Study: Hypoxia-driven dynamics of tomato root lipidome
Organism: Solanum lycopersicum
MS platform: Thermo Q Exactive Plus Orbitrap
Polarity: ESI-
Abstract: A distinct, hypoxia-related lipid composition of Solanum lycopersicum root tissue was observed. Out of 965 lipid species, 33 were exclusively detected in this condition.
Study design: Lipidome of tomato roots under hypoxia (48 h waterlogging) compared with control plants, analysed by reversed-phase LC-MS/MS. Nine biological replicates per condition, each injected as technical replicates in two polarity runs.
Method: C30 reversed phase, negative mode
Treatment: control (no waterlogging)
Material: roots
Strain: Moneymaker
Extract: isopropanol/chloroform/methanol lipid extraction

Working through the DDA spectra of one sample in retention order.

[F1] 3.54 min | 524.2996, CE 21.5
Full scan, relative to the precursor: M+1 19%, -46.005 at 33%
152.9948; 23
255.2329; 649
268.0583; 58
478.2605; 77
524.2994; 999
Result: Ion formula C24H47NO9P-; adduct and structure open. Confidence 0.95.
Fragment ions: 524.2994 = C24H47NO9P- (precursor) | 268.0583 = C8H15NO7P- | 255.2329 = C16H31O2-

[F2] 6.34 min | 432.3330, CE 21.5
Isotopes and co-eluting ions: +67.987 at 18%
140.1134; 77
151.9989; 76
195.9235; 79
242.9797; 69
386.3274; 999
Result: Ion formula C23H46NO6-; adduct and structure open. Confidence 0.92.
Fragment ions: 386.3274 = C22H44NO4-

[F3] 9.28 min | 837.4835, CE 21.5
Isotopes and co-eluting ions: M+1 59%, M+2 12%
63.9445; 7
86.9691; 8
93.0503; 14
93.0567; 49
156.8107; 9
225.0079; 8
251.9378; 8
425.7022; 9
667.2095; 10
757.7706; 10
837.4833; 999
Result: sulfoquinovosyldiacylglycerol; SQDG 36:6; C45H74O12S; [M-H]-. Only the total of carbons and double bonds is known.
Fragment ions: 837.4833 = C45H73O12S- (precursor) | 225.0079 = C6H9O7S-

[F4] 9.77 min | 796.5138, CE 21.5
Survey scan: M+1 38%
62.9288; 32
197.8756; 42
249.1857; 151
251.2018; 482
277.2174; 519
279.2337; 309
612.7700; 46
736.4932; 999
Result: [M+HCOO]- of PC 16:2_18:3, C42H74NO8P (rule-based lipid annotation).
Fragment ions: 736.4932 = C41H71NO8P- | 279.2337 = C18H31O2- | 277.2174 = C18H29O2- | 251.2018 = C16H27O2- | 249.1857 = C16H25O2-

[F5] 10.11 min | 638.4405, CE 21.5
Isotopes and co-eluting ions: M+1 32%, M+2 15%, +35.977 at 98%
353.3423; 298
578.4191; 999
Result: Ion formula C32H65NO9P-; adduct and structure open. Confidence 0.96.
Fragment ions: 578.4191 = C30H61NO7P- | 353.3423 = C23H45O2-

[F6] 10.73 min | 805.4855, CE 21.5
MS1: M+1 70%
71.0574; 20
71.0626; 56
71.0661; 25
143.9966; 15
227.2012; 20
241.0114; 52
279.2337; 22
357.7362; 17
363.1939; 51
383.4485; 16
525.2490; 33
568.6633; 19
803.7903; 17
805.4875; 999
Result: [M-H]- of PI 14:0_18:2, C41H75O13P (rule-based lipid annotation). Double-bond positions are not determined.
Fragment ions: 805.4875 = C41H74O13P- (precursor) | 363.1939 = C17H32O6P- | 279.2337 = C18H31O2- | 241.0114 = C6H10O8P- | 227.2012 = C14H27O2-

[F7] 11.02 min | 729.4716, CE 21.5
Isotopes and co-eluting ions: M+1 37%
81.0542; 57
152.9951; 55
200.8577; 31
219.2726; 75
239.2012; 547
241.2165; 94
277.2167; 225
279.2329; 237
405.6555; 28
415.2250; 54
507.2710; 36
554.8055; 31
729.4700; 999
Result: PG 33:3, C39H71O10P, [M-H]-; phosphatidylglycerol (or its isomer BMP) by its class-specific fragments.
Fragment ions: 729.4700 = C39H70O10P- (precursor) | 415.2250 = C21H36O6P- | 279.2329 = C18H31O2- | 277.2167 = C18H29O2- | 241.2165 = C15H29O2- | 239.2012 = C15H27O2- | 152.9951 = C3H6O5P-

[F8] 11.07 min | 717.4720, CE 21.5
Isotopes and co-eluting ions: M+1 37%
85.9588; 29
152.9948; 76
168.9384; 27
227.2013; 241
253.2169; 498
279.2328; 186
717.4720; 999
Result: [M-H]- of PG 32:2, C38H71O10P (rule-based lipid annotation). Sum composition; the individual chains are not resolved.
Fragment ions: 717.4720 = C38H70O10P- (precursor) | 279.2328 = C18H31O2- | 253.2169 = C16H29O2- | 227.2013 = C14H27O2-

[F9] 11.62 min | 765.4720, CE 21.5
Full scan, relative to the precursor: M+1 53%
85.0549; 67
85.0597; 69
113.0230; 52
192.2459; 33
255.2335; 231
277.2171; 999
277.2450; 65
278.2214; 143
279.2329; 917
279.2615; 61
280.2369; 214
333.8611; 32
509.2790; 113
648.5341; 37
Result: Ion C42H70O10P-, likely [M-H]- of C42H71O10P; structure open. Confidence 0.99.
Fragment ions: 279.2329 = C18H31O2- | 277.2171 = C18H29O2- | 255.2335 = C16H31O2-

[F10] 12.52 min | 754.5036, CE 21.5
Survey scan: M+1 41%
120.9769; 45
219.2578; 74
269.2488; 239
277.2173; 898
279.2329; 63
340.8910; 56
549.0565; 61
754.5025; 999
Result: Ion C41H73NO9P-, likely [M-H]- of C41H74NO9P; structure open. Confidence 0.75.
Fragment ions: 754.5025 = C41H73NO9P- (precursor) | 279.2329 = C18H31O2- | 277.2173 = C18H29O2- | 269.2488 = C17H33O2- | 120.9769 = C2HO6-

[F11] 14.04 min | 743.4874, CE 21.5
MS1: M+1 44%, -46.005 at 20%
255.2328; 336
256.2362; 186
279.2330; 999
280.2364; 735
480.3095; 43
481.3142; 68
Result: Ion formula C40H72O10P-; adduct and structure open. Likely class: Glycerophospholipids. Confidence 0.97.
Fragment ions: 279.2330 = C18H31O2- | 255.2328 = C16H31O2-

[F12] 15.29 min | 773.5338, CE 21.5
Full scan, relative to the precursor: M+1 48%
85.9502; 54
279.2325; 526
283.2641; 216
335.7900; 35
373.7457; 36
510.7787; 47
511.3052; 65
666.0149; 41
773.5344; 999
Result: Ion C42H78O10P-, likely [M-H]- of C42H79O10P; structure open. Confidence 0.98.
Fragment ions: 773.5344 = C42H78O10P- (precursor) | 511.3052 = C24H48O9P- | 283.2641 = C18H35O2- | 279.2325 = C18H31O2-

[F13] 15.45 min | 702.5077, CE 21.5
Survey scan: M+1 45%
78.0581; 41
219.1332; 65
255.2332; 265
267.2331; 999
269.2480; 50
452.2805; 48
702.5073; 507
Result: Ion C38H73NO8P-, likely [M-H]- of C38H74NO8P; structure open. Likely class: Glycerophospholipids. Confidence 0.98.
Fragment ions: 702.5073 = C38H73NO8P- (precursor) | 269.2480 = C17H33O2- | 267.2331 = C17H31O2- | 255.2332 = C16H31O2-

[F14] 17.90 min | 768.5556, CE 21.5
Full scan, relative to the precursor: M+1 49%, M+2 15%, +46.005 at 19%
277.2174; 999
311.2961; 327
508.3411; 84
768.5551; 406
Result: Ion C43H79NO8P-, likely [M-H]- of C43H80NO8P; structure open. Likely class: Glycerophospholipids. Confidence 1.00.
Fragment ions: 768.5551 = C43H79NO8P- (precursor) | 508.3411 = C25H51NO7P- | 311.2961 = C20H39O2- | 277.2174 = C18H29O2-

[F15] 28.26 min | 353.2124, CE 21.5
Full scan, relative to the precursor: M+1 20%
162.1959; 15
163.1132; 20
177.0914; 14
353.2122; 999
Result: Ion formula C23H29O3-; adduct and structure open. Confidence 0.94.
Fragment ions: 353.2122 = C23H29O3- (precursor) | 177.0914 = C11H13O2- | 163.1132 = C11H15O-
Possible structures for C23H30O3 [M-H]- (probability): Cc1cc(C(C)(C)C)cc(Cc2cc(C(C)(C)C)cc(C=O)c2O)c1O 0.27 | something else 0.73
